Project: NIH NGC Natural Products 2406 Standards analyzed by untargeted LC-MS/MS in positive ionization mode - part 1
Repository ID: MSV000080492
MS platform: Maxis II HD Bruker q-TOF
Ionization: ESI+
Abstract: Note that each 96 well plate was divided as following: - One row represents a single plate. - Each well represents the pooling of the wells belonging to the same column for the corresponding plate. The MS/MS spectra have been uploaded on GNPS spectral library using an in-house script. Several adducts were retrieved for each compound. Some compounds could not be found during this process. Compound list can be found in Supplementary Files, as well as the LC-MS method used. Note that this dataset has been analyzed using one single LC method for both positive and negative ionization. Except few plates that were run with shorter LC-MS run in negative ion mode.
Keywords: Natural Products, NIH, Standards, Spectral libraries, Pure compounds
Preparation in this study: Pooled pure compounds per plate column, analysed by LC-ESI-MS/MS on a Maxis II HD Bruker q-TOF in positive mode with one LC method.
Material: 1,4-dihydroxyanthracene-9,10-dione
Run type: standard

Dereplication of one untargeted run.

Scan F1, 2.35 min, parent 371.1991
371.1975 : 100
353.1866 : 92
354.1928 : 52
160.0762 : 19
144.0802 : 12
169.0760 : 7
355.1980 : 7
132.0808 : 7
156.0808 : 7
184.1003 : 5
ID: Peaks explained: 353.1866 C21H25N2O3+, 169.0760 C11H9N2+, 160.0762 C10H10NO+, 144.0802 C10H10N+. Ion C21H27N2O4+, likely [M+H]+ of C21H26N2O4; structure open. Class: Yohimbine alkaloids. (p = 0.95).
Chance of each structure for C21H26N2O4 [M+H]+: COC(=O)C1C(O)CCC2CN3CCC4(O)C(=Nc5ccccc54)C3CC21 27%; COC(=O)C1C(O)CCC2CN3CCc4c(n(O)c5ccccc45)C3CC21 9%; Yohimbine beta-N-oxide, COC(=O)C1C(O)CCC2C[N+]3([O-])CCc4c([nH]c5ccccc45)C3CC21 4%; something else 60%

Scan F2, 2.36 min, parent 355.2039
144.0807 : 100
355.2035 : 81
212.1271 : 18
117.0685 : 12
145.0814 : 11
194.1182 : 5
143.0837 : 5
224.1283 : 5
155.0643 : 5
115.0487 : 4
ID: Main product ions: 212.1271 C11H18NO3+, 194.1182 C11H16NO2+, 144.0807 C10H10N+, 117.0685 C9H9+. Composition C21H27N2O3+; not identified further. (p = 1.00)

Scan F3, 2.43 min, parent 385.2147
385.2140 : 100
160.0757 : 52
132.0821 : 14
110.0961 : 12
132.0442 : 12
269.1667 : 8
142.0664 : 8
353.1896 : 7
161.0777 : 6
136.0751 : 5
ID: Fragments: 269.1667 C17H21N2O+, 160.0757 C10H10NO+, 142.0664 C10H8N+, 132.0821 C9H10N+, 132.0442 C8H6NO+, 110.0961 C7H12N+. Composition C22H29N2O4+; not identified further. Class: Indolizidines. (p = 1.00)

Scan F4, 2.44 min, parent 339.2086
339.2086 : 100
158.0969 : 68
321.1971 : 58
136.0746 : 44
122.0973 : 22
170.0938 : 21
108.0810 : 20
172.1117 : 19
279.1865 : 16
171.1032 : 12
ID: Main product ions: 321.1971 C21H25N2O+, 158.0969 C11H12N+. Ion C21H27N2O2+, likely [M+H]+ of C21H26N2O2; structure open. (p = 0.93).
Chance of each structure for C21H26N2O2 [M+H]+: CC=C1CN2C3CC1C(C(O)OC)C2Cc1c3n(C)c2ccccc12 (in silico) 8%; Cn1c2c(c3ccccc31)CCC1C(CO)C3CC2N1CC3=CCO 4%; something else 88%

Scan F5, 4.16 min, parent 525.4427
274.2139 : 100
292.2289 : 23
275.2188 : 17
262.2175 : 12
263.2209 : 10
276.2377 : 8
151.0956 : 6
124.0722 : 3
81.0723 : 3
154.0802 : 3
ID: Assigned ions: 292.2289 C18H30NO2+, 262.2175 C17H28NO+. Composition C32H58N2NaO2+; not identified further. (p = 1.00)

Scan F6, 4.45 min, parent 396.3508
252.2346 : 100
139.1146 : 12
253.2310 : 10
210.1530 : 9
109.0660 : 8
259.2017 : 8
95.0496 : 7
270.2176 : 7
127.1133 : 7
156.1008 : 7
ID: Assigned ions: 252.2346 C16H30NO+, 109.0660 C7H9O+, 95.0496 C6H7O+. Composition C24H46NO3+; not identified further. (p = 0.94)
